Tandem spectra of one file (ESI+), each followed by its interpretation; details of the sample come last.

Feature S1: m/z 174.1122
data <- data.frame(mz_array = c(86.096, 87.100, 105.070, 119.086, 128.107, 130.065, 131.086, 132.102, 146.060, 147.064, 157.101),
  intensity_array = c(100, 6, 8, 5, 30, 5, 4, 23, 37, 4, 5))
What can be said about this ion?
Ion C8H16NO3+, likely [M+H]+ of C8H15NO3; structure open. Likely class: Carboxylic acids and derivatives. Confidence 0.97. tR 122 s.
Assigned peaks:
- 132.102 = C6H14NO2+ loss of C2H2O
- 128.107 = C7H14NO+ loss of CH2O2
- 86.096 = C5H12N+ loss of C3H4O3
Possible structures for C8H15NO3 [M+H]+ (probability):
- N-acetyl-l-leucine, CC(=O)NC(CC(C)C)C(=O)O, p=0.23
- N-Acetyl-allo-isoleucine, CCC(C)C(NC(C)=O)C(=O)O, p=0.12
- N-acetyl-d-norleucine, CCCCC(NC(C)=O)C(=O)O, p=0.10
- not listed, p=0.55

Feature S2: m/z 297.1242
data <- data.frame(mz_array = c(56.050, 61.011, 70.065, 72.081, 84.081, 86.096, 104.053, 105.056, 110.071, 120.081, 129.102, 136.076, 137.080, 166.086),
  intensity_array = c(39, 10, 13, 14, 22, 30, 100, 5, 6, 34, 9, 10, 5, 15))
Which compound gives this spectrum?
C14H20N2O3S, [M+H]+: H-Met-Phe-OH or an isomer (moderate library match). CSCCC(N)C(=O)NC(Cc1ccccc1)C(=O)O. Belongs to Organic acids and derivatives / Carboxylic acids and derivatives. tR 126 s.
Assigned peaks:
- 166.086 = C9H12NO2+
- 120.081 = C8H10N+
- 104.053 = C4H10NS+
- 86.096 = C5H12N+
- 84.081 = C5H10N+
- 72.081 = C4H10N+
- 70.065 = C4H8N+
- 61.011 = C2H5S+
- 56.050 = C3H6N+

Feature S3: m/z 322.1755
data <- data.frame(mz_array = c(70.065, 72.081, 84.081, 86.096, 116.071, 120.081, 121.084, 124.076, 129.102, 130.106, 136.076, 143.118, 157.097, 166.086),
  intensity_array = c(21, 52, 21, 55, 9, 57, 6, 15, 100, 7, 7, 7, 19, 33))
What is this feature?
Ion C16H24N3O4+, likely [M+H]+ of C16H23N3O4; structure open. Confidence 0.98. tR 130 s.
Assigned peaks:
- 166.086 = C9H12NO2+
- 157.097 = C7H13N2O2+
- 143.118 = C7H15N2O+
- 136.076 = C8H10NO+
- 129.102 = C6H13N2O+
- 124.076 = C7H10NO+
- 120.081 = C8H10N+
- 116.071 = C5H10NO2+
- 86.096 = C5H12N+
- 84.081 = C5H10N+
- 72.081 = C4H10N+
- 70.065 = C4H8N+

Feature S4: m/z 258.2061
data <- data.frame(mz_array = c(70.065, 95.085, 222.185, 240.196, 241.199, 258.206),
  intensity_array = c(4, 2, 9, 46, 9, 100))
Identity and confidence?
Ion C14H28NO3+, likely [M+H]+ of C14H27NO3; structure open. Confidence 0.95. tR 134 s.
Assigned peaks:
- 258.206 = precursor
- 240.196 = C14H26NO2+ loss of H2O
- 222.185 = C14H24NO+ loss of 2 H2O
- 95.085 = C7H11+
- 70.065 = C4H8N+
Possible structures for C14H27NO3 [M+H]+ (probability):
- CC1NC(CCCCCCCC(=O)O)CCC1O, p=0.21
- not listed, p=0.79

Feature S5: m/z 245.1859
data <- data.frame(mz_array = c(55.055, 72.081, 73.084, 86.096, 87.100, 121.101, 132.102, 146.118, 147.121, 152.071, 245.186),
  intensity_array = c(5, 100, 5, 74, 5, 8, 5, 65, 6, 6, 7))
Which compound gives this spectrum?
Ion C12H25N2O3+, likely [M+H]+ of C12H24N2O3; structure open. Likely class: Carboxylic acids and derivatives. Confidence 1.00. tR 136 s.
Assigned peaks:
- 245.186 = precursor
- 146.118 = C7H16NO2+ loss of C5H9NO
- 132.102 = C6H14NO2+
- 86.096 = C5H12N+
- 72.081 = C4H10N+
- 55.055 = C4H7+

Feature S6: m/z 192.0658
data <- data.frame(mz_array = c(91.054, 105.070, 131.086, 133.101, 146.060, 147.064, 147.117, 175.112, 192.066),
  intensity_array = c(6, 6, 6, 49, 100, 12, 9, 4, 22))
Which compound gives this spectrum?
Ion C10H10NO3+, likely [M+H]+ of C10H9NO3; structure open. Confidence 0.99. tR 137 s.
Assigned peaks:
- 192.066 = precursor
- 146.060 = C9H8NO+ loss of CH2O2
- 105.070 = C8H9+ loss of C2HNO3
- 91.054 = C7H7+
Possible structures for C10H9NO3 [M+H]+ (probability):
- 5-hydroxyindole-3-acetic acid, O=C(O)Cc1c[nH]c2ccc(O)cc12, p=0.43
- (2-oxo-2,3-dihydro-1H-indol-3-yl)acetic acid, O=C(O)CC1C(O)=Nc2ccccc21, p=0.12
- not listed, p=0.45

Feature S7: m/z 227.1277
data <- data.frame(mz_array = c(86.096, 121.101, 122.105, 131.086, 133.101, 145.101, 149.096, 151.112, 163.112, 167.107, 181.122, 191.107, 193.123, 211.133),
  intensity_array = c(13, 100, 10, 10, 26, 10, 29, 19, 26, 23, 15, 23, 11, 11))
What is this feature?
Level 4: C12H19O4+. tR 137 s.
Assigned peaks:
- 191.107 = C12H15O2+ loss of 2 H2O
- 181.122 = C11H17O2+ loss of CH2O2
- 167.107 = C10H15O2+ loss of C2H4O2
- 163.112 = C11H15O+ loss of CH2O2 + H2O
- 151.112 = C10H15O+ loss of C2H4O3
- 149.096 = C10H13O+ loss of C2H6O3
- 145.101 = C11H13+ loss of CH6O4
- 133.101 = C10H13+ loss of C2H6O4
- 131.086 = C10H11+ loss of C2H8O4

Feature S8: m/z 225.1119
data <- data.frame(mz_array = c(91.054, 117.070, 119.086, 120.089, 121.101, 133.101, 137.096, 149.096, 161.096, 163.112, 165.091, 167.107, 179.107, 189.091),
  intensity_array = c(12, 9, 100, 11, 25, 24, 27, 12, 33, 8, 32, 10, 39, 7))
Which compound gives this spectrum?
Composition C12H17O4+; not identified further. Confidence 1.00. tR 139 s.
Assigned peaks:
- 189.091 = C12H13O2+ loss of 2 H2O
- 179.107 = C11H15O2+ loss of CH2O2
- 167.107 = C10H15O2+ loss of C2H2O2
- 165.091 = C10H13O2+ loss of C2H4O2
- 163.112 = C11H15O+ loss of CH2O3
- 161.096 = C11H13O+ loss of CH2O2 + H2O
- 149.096 = C10H13O+ loss of C2H4O3
- 137.096 = C9H13O+ loss of C3H4O3
- 133.101 = C10H13+ loss of C2H4O4
- 119.086 = C9H11+
- 117.070 = C9H9+
- 91.054 = C7H7+

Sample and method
Organism: Mus musculus
Mass spectrometer: Q-Exactive
Preparation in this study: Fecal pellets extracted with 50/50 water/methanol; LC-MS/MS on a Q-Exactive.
Sample: genotype: LDLR knockout; material: feces; cage: 4; setting: On counter; dose: 8 weeks; medium: high-fat diet; extract: 50/50 water/methanol; time: collection 1; treatment: room air control; latitude and longitude as deposited: 32.84 N, 117.26 W
Dataset: Mouse Fecal Metabolites
Repository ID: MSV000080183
